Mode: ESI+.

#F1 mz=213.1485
m/z 81.071;48 [C6H9+]  83.086;52 [C6H11+]  87.081;61 [C5H11O+]  97.065;67 [C6H9O+]  99.081;475 [C6H11O+]  109.065;83 [C7H9O+]  111.081;79 [C7H11O+]  127.076;118 [C7H11O2+ (loss of C5H10O)]  129.091;48 [C7H13O2+ (loss of C5H8O)]  139.076;40 [C8H11O2+ (loss of C4H10O)]  141.091;1000 [C8H13O2+ (loss of C4H8O)]  213.148;42 [C12H21O3+ (precursor)]
Best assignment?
Composition C12H21O3+; not identified further. Eluted at 513 s.

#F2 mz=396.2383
m/z 159.117;230 [C12H15+]  229.123;199  245.154;242 [C16H21O2+]  259.134;239  269.120;206  273.149;224  287.128;241  301.144;365 [C18H21O4+ (loss of C3H13NO2)]  301.180;214 [C19H25O3+ (loss of C2H9NO3)]  319.155;337 [C18H23O5+ (loss of C3H11NO)]  329.138;245  329.176;211 [C20H25O4+ (loss of CH9NO2)]  333.170;298 [C19H25O5+ (loss of C2H9NO)]  347.149;329  347.186;1000 [C20H27O5+ (loss of CH7NO)]  361.164;341  361.202;353 [C21H29O5+ (loss of H2O + NH3)]  379.175;614
Which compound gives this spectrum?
C21H34NO6+; most likely C21H30O6 as [M+NH4]+. No structure assigned. Eluted at 516 s.

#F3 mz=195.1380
m/z 87.044;170 [C4H7O2+]  93.070;296 [C7H9+]  95.086;160 [C7H11+]  107.086;313 [C8H11+ (loss of C4H8O2)]  109.101;142 [C8H13+ (loss of C4H6O2)]  111.081;234 [C7H11O+ (loss of C5H8O)]  115.039;234  121.065;182 [C8H9O+ (loss of C4H10O)]  121.101;165 [C9H13+ (loss of C3H6O2)]  127.076;399 [C7H11O2+ (loss of C5H8)]  135.081;419 [C9H11O+ (loss of C3H8O)]  135.117;202 [C10H15+ (loss of C2H4O2)]  139.075;662 [C8H11O2+ (loss of C4H8)]  149.096;257 [C10H13O+ (loss of C2H6O)]  149.132;135 [C11H17+ (loss of CH2O2)]  167.143;191 [C11H19O+ (loss of CO)]  177.090;145  195.138;1000 [C12H19O2+ (precursor)]
Identity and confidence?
Composition C12H19O2+; not identified further. Eluted at 523 s.

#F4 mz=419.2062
m/z 107.086;773 [C8H11+]  119.086;788 [C9H11+]  121.102;708 [C9H13+]  157.101;800 [C12H13+]  225.128;667 [C16H17O+]  227.107;722 [C15H15O2+]  239.107;685 [C16H15O2+]  239.143;808 [C17H19O+]  243.138;705 [C16H19O2+]  253.123;701 [C17H17O2+]  267.137;786  295.170;795 [C20H23O2+]  313.144;730  323.165;668 [C21H23O3+ (loss of C2H8O4)]  327.159;922 [C20H23O4+ (loss of C3H8O3)]  341.176;1000 [C21H25O4+ (loss of C2H6O3)]  387.185;884  401.195;885
Which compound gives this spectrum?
Composition C23H31O7+; not identified further. Eluted at 528 s.

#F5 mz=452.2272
m/z 229.122;300  269.154;314 [C18H21O2+]  283.133;388  297.149;494  311.164;382  315.159;381  325.144;572 [C20H21O4+]  329.175;422 [C20H25O4+]  339.159;416  343.154;492  357.170;704 [C21H25O5+ (loss of C2H9NO3)]  375.181;561 [C21H27O6+ (loss of C2H7NO2)]  385.164;750  389.196;474 [C22H29O6+ (loss of CH5NO2)]  403.175;1000 [C22H27O7+ (loss of CH7NO)]  417.185;662  417.231;304  435.200;502
Best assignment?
C23H34NO8+; most likely C23H30O8 as [M+NH4]+. No structure assigned. Eluted at 529 s.

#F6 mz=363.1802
m/z 157.102;329 [C12H13+]  159.117;343 [C12H15+]  197.133;366 [C15H17+]  211.112;322 [C15H15O+]  215.108;426 [C14H15O2+]  225.128;542 [C16H17O+]  229.122;336  239.143;325  243.139;475 [C16H19O2+]  253.123;321 [C17H17O2+]  257.116;329  257.154;522 [C17H21O2+]  271.133;535 [C17H19O3+ (loss of C3H8O3)]  285.150;573 [C18H21O3+ (loss of C2H6O3)]  303.160;660 [C18H23O4+ (loss of C2H4O2)]  331.154;737 [C19H23O5+ (loss of CH4O)]  345.170;696 [C20H25O5+ (loss of H2O)]  363.180;1000 [C20H27O6+ (precursor)]
Annotation?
Composition C20H27O6+; not identified further. Eluted at 535 s.

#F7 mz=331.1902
m/z 109.102;509 [C8H13+]  111.117;460 [C8H15+]  159.081;464 [C11H11O+]  169.101;149  173.097;152 [C12H13O+]  183.117;155 [C14H15+]  185.096;269 [C13H13O+]  203.070;154 [C12H11O3+]  211.112;207 [C15H15O+]  225.128;203 [C16H17O+]  225.164;177 [C17H21+]  229.122;173  267.175;161 [C19H23O+ (loss of CH2O2 + H2O)]  269.190;285  271.134;255 [C17H19O3+ (loss of C3H8O)]  285.185;191 [C19H25O2+ (loss of CH2O2)]  313.181;455 [C20H25O3+ (loss of H2O)]  331.191;1000 [C20H27O4+ (precursor)]
Best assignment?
Composition C20H27O4+; not identified further. Eluted at 535 s.

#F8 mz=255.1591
m/z 125.024;252 [C6H5O3+]  125.096;54 [C8H13O+]  143.034;134 [C6H7O4+]  153.091;132 [C9H13O2+]  167.143;67 [C11H19O+ (loss of C3H4O3)]  181.086;764 [C10H13O3+ (loss of C4H10O)]  199.097;1000 [C10H15O4+ (loss of C4H8)]  209.154;46 [C13H21O2+ (loss of CH2O2)]  237.148;93  255.159;190 [C14H23O4+ (precursor)]
Identity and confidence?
C14H23O4+; most likely C14H22O4 as [M+H]+. No structure assigned. Eluted at 538 s.
Ranked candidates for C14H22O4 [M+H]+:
- 0.06 dibutyl hex-3-ynedioate, CCCCOC(=O)CC#CCC(=O)OCCCC
- 0.05 dibutyl 2,3-dimethylidenebutanedioate, C=C(C(=C)C(=O)OCCCC)C(=O)OCCCC
- 0.89 other

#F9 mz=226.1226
m/z 75.027;58  91.055;1000 [C7H7+]  109.101;58  110.105;106  137.096;40 [C9H13O+ (loss of C6H3N)]  138.100;97  148.075;70 [C9H10NO+ (loss of C6H6)]  165.091;102  166.095;479  181.101;92 [C14H13+ (loss of CH3NO)]  226.123;187 [C15H16NO+ (precursor)]
What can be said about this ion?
Composition C15H16NO+; not identified further. Eluted at 542 s.

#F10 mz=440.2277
m/z 215.106;276  243.138;347 [C16H19O2+]  253.122;384  267.138;285  271.134;358  285.149;601  299.128;285  303.160;280 [C18H23O4+]  313.144;603 [C19H21O4+]  327.160;287 [C20H23O4+]  331.154;569 [C19H23O5+]  345.170;680 [C20H25O5+ (loss of C2H9NO3)]  359.149;343  363.182;380 [C20H27O6+ (loss of C2H7NO2)]  373.165;574  391.177;1000 [C21H27O7+ (loss of CH7NO)]  405.190;451  423.209;374
Identity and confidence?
C22H34NO8+; most likely C22H30O8 as [M+NH4]+. No structure assigned. Eluted at 542 s.

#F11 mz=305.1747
m/z 121.101;197 [C9H13+]  145.101;213 [C11H13+]  157.101;294 [C12H13+]  159.117;243 [C12H15+]  171.117;270 [C13H15+]  185.096;305 [C13H13O+]  185.133;201 [C14H17+]  199.112;256 [C14H15O+]  203.107;209 [C13H15O2+]  227.107;229 [C15H15O2+ (loss of C3H10O2)]  241.159;370 [C17H21O+ (loss of CH2O2 + H2O)]  245.117;436 [C15H17O3+ (loss of C3H8O)]  245.153;424  259.170;574 [C17H23O2+ (loss of CH2O2)]  273.114;232  273.145;207  287.165;584 [C18H23O3+ (loss of H2O)]  305.175;1000 [C18H25O4+ (precursor)]
Best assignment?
Composition C18H25O4+; not identified further. Eluted at 547 s.

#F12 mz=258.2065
m/z 81.071;107 [C6H9+]  83.086;73 [C6H11+]  93.070;40 [C7H9+]  95.086;87 [C7H11+]  97.102;59 [C7H13+]  107.086;83 [C8H11+]  121.101;71 [C9H13+]  163.148;216 [C12H19+ (loss of C2H9NO3)]  173.133;84 [C13H17+ (loss of CH11NO3)]  180.175;259 [C12H22N+ (loss of C2H6O3)]  181.159;105 [C12H21O+ (loss of C2H7NO2)]  198.185;40 [C12H24NO+ (loss of C2H4O2)]  208.170;105 [C13H22NO+ (loss of CH6O2)]  226.180;1000 [C13H24NO2+ (loss of CH4O)]
Annotation?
C14H28NO3+; most likely C14H27NO3 as [M+H]+. No structure assigned. Eluted at 547 s.
Ranked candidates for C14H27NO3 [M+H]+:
- 0.09 COC(=O)CCCCCCCCCCCC(N)=O (in silico)
- 0.03 14-amino-14-oxotetradecanoic acid, NC(=O)CCCCCCCCCCCCC(=O)O (in silico)
- 0.88 other

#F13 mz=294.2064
m/z 83.086;579 [C6H11+]  105.070;73 [C8H9+]  114.128;215 [C7H16N+]  121.065;69 [C8H9O+]  131.049;54 [C9H7O+]  134.097;137 [C9H12N+]  144.138;57 [C8H18NO+]  146.154;1000 [C8H20NO+]  162.091;142 [C10H12NO+]  171.126;53  172.133;59 [C9H18NO2+]  180.102;241 [C10H14NO2+]  262.180;708 [C16H24NO2+ (loss of CH4O)]  294.206;314 [C17H28NO3+ (precursor)]
Annotation?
C17H28NO3+; most likely C17H27NO3 as [M+H]+. No structure assigned. Class: Benzene and substituted derivatives. Eluted at 548 s.

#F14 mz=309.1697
m/z 119.086;35 [C9H11+]  161.096;53 [C11H13O+]  189.091;50 [C12H13O2+]  191.107;43 [C12H15O2+]  203.107;40 [C13H15O2+]  207.102;80 [C12H15O3+]  217.123;44 [C14H17O2+ (loss of C3H8O3)]  217.158;39  231.138;69 [C15H19O2+ (loss of C2H6O3)]  235.096;37  245.154;113 [C16H21O2+ (loss of CH2O2 + H2O)]  249.112;141  291.159;844 [C17H23O4+ (loss of H2O)]  309.170;1000 [C17H25O5+ (precursor)]
What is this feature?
C17H25O5+; most likely C17H24O5 as [M+H]+. No structure assigned. Eluted at 548 s.

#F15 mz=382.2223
m/z 171.138;410 [C10H19O2+]  173.133;331 [C13H17+]  185.133;329 [C14H17+]  187.148;708 [C14H19+]  225.164;255 [C17H21+]  243.175;1000 [C17H23O+]  245.117;248  259.169;408  275.201;240  287.165;589 [C18H23O3+ (loss of C2H9NO3)]  305.138;246  305.175;304 [C18H25O4+ (loss of C2H7NO2)]  315.159;488  319.191;353 [C19H27O4+ (loss of CH5NO2)]  333.170;782 [C19H25O5+ (loss of CH7NO)]  347.186;563 [C20H27O5+ (loss of H2O + NH3)]  365.157;244  365.197;499 [C20H29O6+ (loss of NH3)]
Best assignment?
C20H32NO6+; most likely C20H28O6 as [M+NH4]+. No structure assigned. Eluted at 549 s.

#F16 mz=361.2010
m/z 157.101;469 [C12H13+]  187.112;463 [C13H15O+]  195.117;435 [C15H15+]  213.127;442  223.113;476  227.107;437 [C15H15O2+]  241.123;688 [C16H17O2+]  255.138;507 [C17H19O2+]  269.118;492  269.154;459  283.133;592 [C18H19O3+ (loss of C3H10O2)]  283.169;754 [C19H23O2+ (loss of C2H6O3)]  301.144;687  301.180;521 [C19H25O3+ (loss of C2H4O2)]  329.139;505  329.175;736 [C20H25O4+ (loss of CH4O)]  343.191;737 [C21H27O4+ (loss of H2O)]  361.202;1000 [C21H29O5+ (precursor)]
Best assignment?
Composition C21H29O5+; not identified further. Eluted at 550 s.

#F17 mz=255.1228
m/z 111.044;98 [C6H7O2+]  153.055;145 [C8H9O3+]  181.122;57 [C11H17O2+ (loss of C2H2O3)]  191.107;84 [C12H15O2+ (loss of CH2O2 + H2O)]  209.117;1000 [C12H17O3+ (loss of CH2O2)]  237.112;289 [C13H17O4+ (loss of H2O)]
Identity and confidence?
C13H19O5+; most likely C13H18O5 as [M+H]+. No structure assigned. Eluted at 553 s.
Ranked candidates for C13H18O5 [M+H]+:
- 0.26 CC(=O)C(CC(=O)O)C1=C(O)CC(C)(C)CC1=O
- 0.22 CC1(C)CC(=O)C(=C(O)CCCC(=O)O)C(=O)C1
- 0.09 CC1(C)CC2(C)CC(=O)C1C(C(=O)O)C2C(=O)O
- 0.43 other

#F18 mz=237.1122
m/z 83.050;62 [C5H7O+]  111.044;221 [C6H7O2+]  125.060;70 [C7H9O2+]  153.055;213 [C8H9O3+ (loss of C5H8O)]  163.112;57 [C11H15O+ (loss of C2H2O3)]  181.050;67 [C9H9O4+ (loss of C4H8)]  181.122;119 [C11H17O2+ (loss of C2O2)]  191.107;179 [C12H15O2+ (loss of CH2O2)]  209.117;1000 [C12H17O3+ (loss of CO)]  237.112;104 [C13H17O4+ (precursor)]
Identity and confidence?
Composition C13H17O4+; not identified further. Eluted at 553 s.

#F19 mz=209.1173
m/z 83.050;156 [C5H7O+]  93.071;45 [C7H9+]  97.065;89 [C6H9O+]  107.050;75 [C7H7O+]  107.086;46 [C8H11+]  109.029;96 [C6H5O2+]  111.044;280 [C6H7O2+ (loss of C6H10O)]  121.102;44 [C9H13+ (loss of C3H4O3)]  125.060;191 [C7H9O2+ (loss of C5H8O)]  135.044;65 [C8H7O2+ (loss of C4H10O)]  145.101;49 [C11H13+ (loss of CH2O2 + H2O)]  149.096;59 [C10H13O+ (loss of C2H4O2)]  153.055;307 [C8H9O3+ (loss of C4H8)]  163.112;127 [C11H15O+ (loss of CH2O2)]  181.122;310 [C11H17O2+ (loss of CO)]  191.107;238 [C12H15O2+ (loss of H2O)]  193.086;41 [C11H13O3+ (loss of CH4)]  209.117;1000 [C12H17O3+ (precursor)]
Annotation?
Composition C12H17O3+; not identified further. Eluted at 553 s.

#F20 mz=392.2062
m/z 149.023;487 [C8H5O3+]  150.027;228  173.096;174 [C12H13O+]  237.128;180  255.138;198 [C17H19O2+]  269.154;252  279.141;161  283.133;258 [C18H19O3+]  297.149;467  315.159;358  325.145;500 [C20H21O4+ (loss of CH9NO2)]  329.175;303 [C20H25O4+ (loss of CH5NO2)]  343.154;1000 [C20H23O5+ (loss of CH7NO)]  357.169;373  357.207;300  361.165;655 [C20H25O6+ (loss of CH5N)]  375.179;458  375.224;192
What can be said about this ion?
C21H30NO6+; most likely C21H26O6 as [M+NH4]+. No structure assigned. Eluted at 554 s.

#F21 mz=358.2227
m/z 119.086;67 [C9H11+]  137.096;71 [C9H13O+]  165.091;761 [C10H13O2+]  179.107;234 [C11H15O2+]  183.065;122 [C9H11O4+]  189.091;69 [C12H13O2+]  193.086;84 [C11H13O3+]  207.102;759  211.096;69  221.117;113  223.097;85  225.112;1000 [C12H17O4+]  239.128;124 [C13H19O4+]  241.236;139  291.159;164 [C17H23O4+ (loss of CH9NO2)]  309.169;540  323.186;327 [C18H27O5+ (loss of H2O + NH3)]  341.202;76
Annotation?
C18H32NO6+; most likely C18H28O6 as [M+NH4]+. No structure assigned. Eluted at 558 s.

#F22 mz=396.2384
m/z 135.117;123 [C10H15+]  147.117;106 [C11H15+]  153.091;145 [C9H13O2+]  209.154;262 [C13H21O2+]  217.123;93 [C14H17O2+]  255.174;105 [C18H23O+]  273.185;208  283.169;105  291.196;192  301.180;311 [C19H25O3+ (loss of C2H9NO3)]  305.139;184  319.190;202  329.175;128  347.149;100  347.186;1000 [C20H27O5+ (loss of CH7NO)]  361.201;167  365.197;137 [C20H29O6+ (loss of CH5N)]  379.213;525 [C21H31O6+ (loss of NH3)]
What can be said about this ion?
C21H34NO6+; most likely C21H30O6 as [M+NH4]+. No structure assigned. Eluted at 558 s.

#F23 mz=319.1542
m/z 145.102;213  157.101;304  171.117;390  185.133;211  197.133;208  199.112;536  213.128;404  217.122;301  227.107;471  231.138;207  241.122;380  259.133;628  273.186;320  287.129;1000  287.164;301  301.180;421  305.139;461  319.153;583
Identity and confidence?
No annotation. Eluted at 564 s.

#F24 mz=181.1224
m/z 79.055;117 [C6H7+]  91.055;191 [C7H7+ (loss of C4H10O2)]  93.070;310 [C7H9+ (loss of C4H8O2)]  95.050;101 [C6H7O+ (loss of C5H10O)]  95.086;84 [C7H11+ (loss of C4H6O2)]  103.055;1000 [C8H7+ (loss of C3H10O2)]  105.070;270 [C8H9+ (loss of C3H8O2)]  107.086;85 [C8H11+ (loss of C3H6O2)]  111.081;215 [C7H11O+ (loss of C4H6O)]  121.065;325 [C8H9O+ (loss of C3H8O)]  121.101;67 [C9H13+ (loss of C2H4O2)]  131.049;127  135.081;192 [C9H11O+ (loss of C2H6O)]  135.117;170 [C10H15+ (loss of CH2O2)]  149.060;141  153.128;185 [C10H17O+ (loss of CO)]  163.075;119  181.122;824 [C11H17O2+ (precursor)]
Best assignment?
Composition C11H17O2+; not identified further. Eluted at 565 s.

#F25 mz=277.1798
m/z 81.071;108 [C6H9+]  133.101;61 [C10H13+]  157.101;74 [C12H13+]  161.096;54 [C11H13O+]  171.117;68 [C13H15+]  175.112;55 [C12H15O+]  189.128;69 [C13H17O+ (loss of C4H8O2)]  191.107;199 [C12H15O2+ (loss of C5H10O)]  199.112;57 [C14H15O+ (loss of C3H10O2)]  203.107;72 [C13H15O2+ (loss of C4H10O)]  205.122;63 [C13H17O2+ (loss of C4H8O)]  217.087;70  217.123;128 [C14H17O2+ (loss of C3H8O)]  217.157;52  220.146;245 [C14H20O2+•]  245.118;86  259.170;81 [C17H23O2+ (loss of H2O)]  277.180;1000 [C17H25O3+ (precursor)]
What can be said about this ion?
Composition C17H25O3+; not identified further. Eluted at 567 s.

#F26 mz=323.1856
m/z 121.102;169 [C9H13+]  133.101;210 [C10H13+]  145.101;202 [C11H13+]  157.101;201 [C12H13+]  159.117;180 [C12H15+]  161.096;217 [C11H13O+]  185.133;176 [C14H17+]  189.091;207 [C12H13O2+]  203.107;257 [C13H15O2+]  203.144;190 [C14H19O+]  217.122;182 [C14H17O2+]  231.102;226  231.138;203  245.154;521 [C16H21O2+ (loss of C2H6O3)]  263.164;1000 [C16H23O3+ (loss of C2H4O2)]  273.149;186 [C17H21O3+ (loss of CH6O2)]  277.181;239 [C17H25O3+ (loss of CH2O2)]  291.160;344 [C17H23O4+ (loss of CH4O)]
What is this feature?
C18H27O5+; most likely C18H26O5 as [M+H]+. No structure assigned. Eluted at 568 s.

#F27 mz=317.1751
m/z 105.070;187 [C8H9+]  119.086;198 [C9H11+]  133.102;173 [C10H13+]  157.101;212 [C12H13+]  169.101;182 [C13H13+]  171.117;206 [C13H15+]  197.132;230 [C15H17+]  211.149;227 [C16H19+]  229.122;163  243.138;183 [C16H19O2+ (loss of C3H6O2)]  253.158;199  257.118;222 [C16H17O3+ (loss of C3H8O)]  257.154;300 [C17H21O2+ (loss of C2H4O2)]  271.169;365 [C18H23O2+ (loss of CH2O2)]  285.149;167 [C18H21O3+ (loss of CH4O)]  299.164;450 [C19H23O3+ (loss of H2O)]  299.201;182  317.175;1000 [C19H25O4+ (precursor)]
Which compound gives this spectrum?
Composition C19H25O4+; not identified further. Eluted at 569 s.

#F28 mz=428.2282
m/z 213.128;337 [C15H17O+]  241.123;454  259.134;543  269.117;318  273.149;400  283.133;309  287.128;566  301.144;487  315.160;346 [C19H23O4+]  319.154;855  329.139;354 [C19H21O5+ (loss of C2H13NO3)]  333.170;408 [C19H25O5+ (loss of C2H9NO3)]  347.150;640 [C19H23O6+ (loss of C2H11NO2)]  351.180;316  361.165;314 [C20H25O6+ (loss of CH9NO2)]  379.176;1000 [C20H27O7+ (loss of CH7NO)]  393.192;316 [C21H29O7+ (loss of H2O + NH3)]  411.209;348
What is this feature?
C21H34NO8+; most likely C21H30O8 as [M+NH4]+. No structure assigned. Eluted at 570 s.

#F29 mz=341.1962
m/z 107.086;88 [C8H11+]  139.039;70 [C7H7O3+]  149.096;47 [C10H13O+]  153.091;93 [C9H13O2+]  167.107;78 [C10H15O2+]  195.102;927 [C11H15O3+]  209.154;1000 [C13H21O2+]  225.112;132  227.128;353
Which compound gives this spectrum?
C18H29O6+; most likely C18H28O6 as [M+H]+. No structure assigned. Eluted at 571 s.

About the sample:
Source given for the study: environmental samples
Mass spectrometer: Q Exactive
Preparation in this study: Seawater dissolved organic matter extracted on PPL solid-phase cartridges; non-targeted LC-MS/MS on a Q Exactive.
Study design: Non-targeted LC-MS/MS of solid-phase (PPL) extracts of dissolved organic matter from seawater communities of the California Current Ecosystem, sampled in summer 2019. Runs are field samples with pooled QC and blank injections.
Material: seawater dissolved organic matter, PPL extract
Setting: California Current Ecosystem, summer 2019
Extract: PPL solid-phase extraction
Study: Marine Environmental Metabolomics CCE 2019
